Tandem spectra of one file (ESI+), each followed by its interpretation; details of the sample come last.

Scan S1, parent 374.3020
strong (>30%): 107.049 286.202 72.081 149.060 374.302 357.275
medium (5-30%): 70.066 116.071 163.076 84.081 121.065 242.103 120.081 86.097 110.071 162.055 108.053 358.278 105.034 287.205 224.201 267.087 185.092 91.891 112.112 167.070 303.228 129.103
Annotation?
Best ion formula, uncertain: C19H40N3O4+. Estimated probability 0.70. RT = 2.1 min.
Peak assignments: 70.066 C4H8N+ | 72.081 C4H10N+ | 84.081 C5H10N+ | 86.097 C5H12N+ | 105.034 C7H5O+ | 107.049 C7H7O+ | 110.071 C5H8N3+ | 112.112 C7H14N+ | 116.071 C5H10NO2+ | 120.081 C8H10N+ | 121.065 C8H9O+ | 129.103 C6H13N2O+ | 149.060 C9H9O2+ | 162.055 C9H8NO2+ | 163.076 C10H11O2+ | 167.070 C9H11O3+ | 185.092 C8H13N2O3+ | 224.201 C14H26NO+ | 286.202 C15H28NO4+ | 303.228 C15H31N2O4+ | 357.275 C19H37N2O4+ | 374.302 C19H40N3O4+ (precursor)

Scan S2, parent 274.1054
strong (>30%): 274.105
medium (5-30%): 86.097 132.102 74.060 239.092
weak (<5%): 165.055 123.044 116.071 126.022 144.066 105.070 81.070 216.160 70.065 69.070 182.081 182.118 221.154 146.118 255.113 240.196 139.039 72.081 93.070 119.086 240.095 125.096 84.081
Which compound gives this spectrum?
C13H17NNaO4+; most likely C13H17NO4 as [M+Na]+. No structure assigned. This ion alone may not settle the call. Estimated probability 0.91. RT = 2.1 min.
Peak assignments: 69.070 C5H9+ | 70.065 C4H8N+ | 72.081 C4H10N+ | 74.060 C3H8NO+ | 81.070 C6H9+ | 84.081 C5H10N+ | 86.097 C5H12N+ | 93.070 C7H9+ | 105.070 C8H9+ | 116.071 C5H10NO2+ | 119.086 C9H11+ | 123.044 C7H7O2+ | 125.096 C8H13O+ | 132.102 C6H14NO2+ | 139.039 C7H7O3+ | 144.066 C6H10NO3+ | 165.055 C9H9O3+ | 182.081 C9H12NO3+ | 182.118 C10H16NO2+ | 274.105 C13H17NNaO4+ (precursor)

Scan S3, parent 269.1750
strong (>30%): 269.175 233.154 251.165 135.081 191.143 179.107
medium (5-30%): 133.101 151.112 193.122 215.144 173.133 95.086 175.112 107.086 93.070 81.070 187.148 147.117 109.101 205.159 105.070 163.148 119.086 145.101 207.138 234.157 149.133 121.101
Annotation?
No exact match. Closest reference: Dihydroartemisinin, CC1CCC2C(C)C(O)OC3OC4(C)CCC1C32OO4 ([M+H-H2O]+ 267.1591), shifted by +2.0157 (+H2). Ion formula C15H25O4+. The link is tentative. RT = 2.2 min.
Peak assignments: 81.070 C6H9+ | 93.070 C7H9+ | 95.086 C7H11+ | 105.070 C8H9+ | 107.086 C8H11+ | 109.101 C8H13+ | 119.086 C9H11+ | 121.101 C9H13+ | 133.101 C10H13+ | 135.081 C9H11O+ | 145.101 C11H13+ | 147.117 C11H15+ | 149.133 C11H17+ | 151.112 C10H15O+ | 163.148 C12H19+ | 173.133 C13H17+ | 175.112 C12H15O+ | 187.148 C14H19+ | 191.143 C13H19O+ | 193.122 C12H17O2+ | 205.159 C14H21O+ | 207.138 C13H19O2+ | 215.144 C15H19O+ | 233.154 C15H21O2+ | 251.165 C15H23O3+ | 269.175 C15H25O4+ (precursor)

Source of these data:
Organism: Mus musculus
Mass spectrometer: Q Exactive
Study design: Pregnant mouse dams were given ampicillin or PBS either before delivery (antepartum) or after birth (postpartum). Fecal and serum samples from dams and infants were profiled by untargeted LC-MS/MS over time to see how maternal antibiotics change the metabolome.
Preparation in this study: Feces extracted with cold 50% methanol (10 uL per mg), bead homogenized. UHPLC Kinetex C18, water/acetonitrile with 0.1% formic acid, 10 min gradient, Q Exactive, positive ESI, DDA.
Material: feces
Method: C18 positive mode DDA Q Exactive
Project: Maternal Infant Mouse Antibiotics
Keywords: antibiotics, milk
MassIVE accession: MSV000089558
